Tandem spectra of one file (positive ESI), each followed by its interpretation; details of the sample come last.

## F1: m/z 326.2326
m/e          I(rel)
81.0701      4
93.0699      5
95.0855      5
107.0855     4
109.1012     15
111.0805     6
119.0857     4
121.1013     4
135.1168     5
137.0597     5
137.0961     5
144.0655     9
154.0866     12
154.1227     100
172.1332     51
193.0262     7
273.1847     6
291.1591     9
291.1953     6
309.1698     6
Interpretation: Ion formula C18H32NO4+; adduct and structure open. Estimated probability 1.00. Observed at 7.9 min.
Peak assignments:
291.1953: C18H27O3+ loss of H2O + NH3
273.1847: C18H25O2+ loss of 2 H2O + NH3
172.1332: C9H18NO2+ loss of C9H14O2
154.1227: C9H16NO+ loss of C9H16O3
154.0866: C8H12NO2+ loss of C10H20O2
144.0655: C6H10NO3+ loss of C12H22O
137.0961: C9H13O+ loss of C9H19NO3
137.0597: C8H9O2+ loss of C10H23NO2
135.1168: C10H15+ loss of C8H17NO4
121.1013: C9H13+
119.0857: C9H11+
111.0805: C7H11O+
109.1012: C8H13+
107.0855: C8H11+
95.0855: C7H11+
93.0699: C7H9+
81.0701: C6H9+

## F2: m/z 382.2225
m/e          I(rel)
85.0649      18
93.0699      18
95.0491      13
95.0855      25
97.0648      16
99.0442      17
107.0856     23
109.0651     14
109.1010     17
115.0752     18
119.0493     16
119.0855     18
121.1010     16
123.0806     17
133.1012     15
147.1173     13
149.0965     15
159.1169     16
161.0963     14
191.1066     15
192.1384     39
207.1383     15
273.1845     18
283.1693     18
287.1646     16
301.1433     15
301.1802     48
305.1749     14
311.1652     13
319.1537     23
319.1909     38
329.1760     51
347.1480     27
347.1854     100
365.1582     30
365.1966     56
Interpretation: Ion formula C20H32NO6+; adduct and structure open. Estimated probability 1.00. Observed at 7.9 min.
Peak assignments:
365.1966: C20H29O6+ loss of NH3
347.1854: C20H27O5+ loss of H2O + NH3
319.1909: C19H27O4+ loss of CH5NO2
319.1537: C18H23O5+ loss of C2H9NO
311.1652: C20H23O3+ loss of H9NO3
305.1749: C18H25O4+ loss of C2H7NO2
301.1802: C19H25O3+ loss of CH7NO3
301.1433: C18H21O4+ loss of C2H11NO2
287.1646: C18H23O3+ loss of C2H9NO3
283.1693: C19H23O2+ loss of CH9NO4
273.1845: C18H25O2+ loss of C2H7NO4
207.1383: C13H19O2+ loss of C7H13NO4
192.1384: C12H18NO+ loss of C8H14O5
191.1066: C12H15O2+ loss of C8H17NO4
161.0963: C11H13O+
159.1169: C12H15+
149.0965: C10H13O+
147.1173: C11H15+
133.1012: C10H13+
123.0806: C8H11O+
121.1010: C9H13+
119.0855: C9H11+
119.0493: C8H7O+
115.0752: C6H11O2+
109.1010: C8H13+
109.0651: C7H9O+
107.0856: C8H11+
99.0442: C5H7O2+
97.0648: C6H9O+
95.0855: C7H11+
95.0491: C6H7O+
93.0699: C7H9+
85.0649: C5H9O+

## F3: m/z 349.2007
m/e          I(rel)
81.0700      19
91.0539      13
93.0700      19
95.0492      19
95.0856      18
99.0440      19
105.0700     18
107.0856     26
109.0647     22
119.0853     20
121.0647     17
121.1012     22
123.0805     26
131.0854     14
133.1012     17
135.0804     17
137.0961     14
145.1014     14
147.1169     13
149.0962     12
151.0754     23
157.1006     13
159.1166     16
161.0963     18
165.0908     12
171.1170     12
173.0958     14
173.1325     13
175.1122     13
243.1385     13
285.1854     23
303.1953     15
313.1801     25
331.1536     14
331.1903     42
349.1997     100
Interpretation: Ion formula C20H29O5+; adduct and structure open. Estimated probability 1.00. Observed at 7.9 min.
Peak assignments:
349.1997: C20H29O5+ precursor
331.1903: C20H27O4+ loss of H2O
313.1801: C20H25O3+ loss of 2 H2O
303.1953: C19H27O3+ loss of CH2O2
285.1854: C19H25O2+ loss of CH2O2 + H2O
243.1385: C16H19O2+ loss of C4H10O3
175.1122: C12H15O+ loss of C8H14O4
173.1325: C13H17+ loss of C7H12O5
173.0958: C12H13O+ loss of C8H16O4
171.1170: C13H15+ loss of C7H14O5
165.0908: C10H13O2+ loss of C10H16O3
161.0963: C11H13O+ loss of C9H16O4
159.1166: C12H15+ loss of C8H14O5
157.1006: C12H13+ loss of C8H16O5
151.0754: C9H11O2+ loss of C11H18O3
149.0962: C10H13O+
147.1169: C11H15+
145.1014: C11H13+
137.0961: C9H13O+
135.0804: C9H11O+
133.1012: C10H13+
131.0854: C10H11+
123.0805: C8H11O+
121.1012: C9H13+
121.0647: C8H9O+
119.0853: C9H11+
109.0647: C7H9O+
107.0856: C8H11+
105.0700: C8H9+
99.0440: C5H7O2+
95.0856: C7H11+
95.0492: C6H7O+
93.0700: C7H9+
91.0539: C7H7+
81.0700: C6H9+

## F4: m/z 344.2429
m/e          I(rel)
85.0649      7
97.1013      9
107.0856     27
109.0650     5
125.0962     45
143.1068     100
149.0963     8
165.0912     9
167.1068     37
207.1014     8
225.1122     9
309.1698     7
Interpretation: C18H34NO5+; most likely C18H30O5 as [M+NH4]+. No structure assigned. Estimated probability 0.99. Observed at 7.9 min.
Peak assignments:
167.1068: C10H15O2+ loss of C8H19NO3
165.0912: C10H13O2+ loss of C8H21NO3
149.0963: C10H13O+ loss of C8H21NO4
143.1068: C8H15O2+
125.0962: C8H13O+
109.0650: C7H9O+
107.0856: C8H11+
97.1013: C7H13+
85.0649: C5H9O+

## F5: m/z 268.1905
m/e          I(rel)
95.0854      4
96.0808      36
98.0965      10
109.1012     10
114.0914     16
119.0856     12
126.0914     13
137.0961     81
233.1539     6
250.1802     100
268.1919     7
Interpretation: Ion formula C15H26NO3+; adduct and structure open. Estimated probability 1.00. Observed at 8.0 min.
Candidates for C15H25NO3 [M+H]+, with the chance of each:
25% 2-[1-[(2-oxoazepan-1-yl)methyl]cyclohexyl]acetic acid, O=C(O)CC1(CN2CCCCCC2=O)CCCCC1
75% none of these
Peak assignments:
268.1919: C15H26NO3+ precursor
250.1802: C15H24NO2+ loss of H2O
233.1539: C15H21O2+ loss of H2O + NH3
137.0961: C9H13O+ loss of C6H13NO2
126.0914: C7H12NO+ loss of C8H14O2
119.0856: C9H11+ loss of C6H15NO3
114.0914: C6H12NO+ loss of C9H14O2
109.1012: C8H13+ loss of C7H13NO3
98.0965: C6H12N+ loss of C9H14O3
96.0808: C6H10N+ loss of C9H16O3
95.0854: C7H11+ loss of C8H15NO3

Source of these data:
Source given for the study: environmental samples
Acquired on: Q Exactive
Study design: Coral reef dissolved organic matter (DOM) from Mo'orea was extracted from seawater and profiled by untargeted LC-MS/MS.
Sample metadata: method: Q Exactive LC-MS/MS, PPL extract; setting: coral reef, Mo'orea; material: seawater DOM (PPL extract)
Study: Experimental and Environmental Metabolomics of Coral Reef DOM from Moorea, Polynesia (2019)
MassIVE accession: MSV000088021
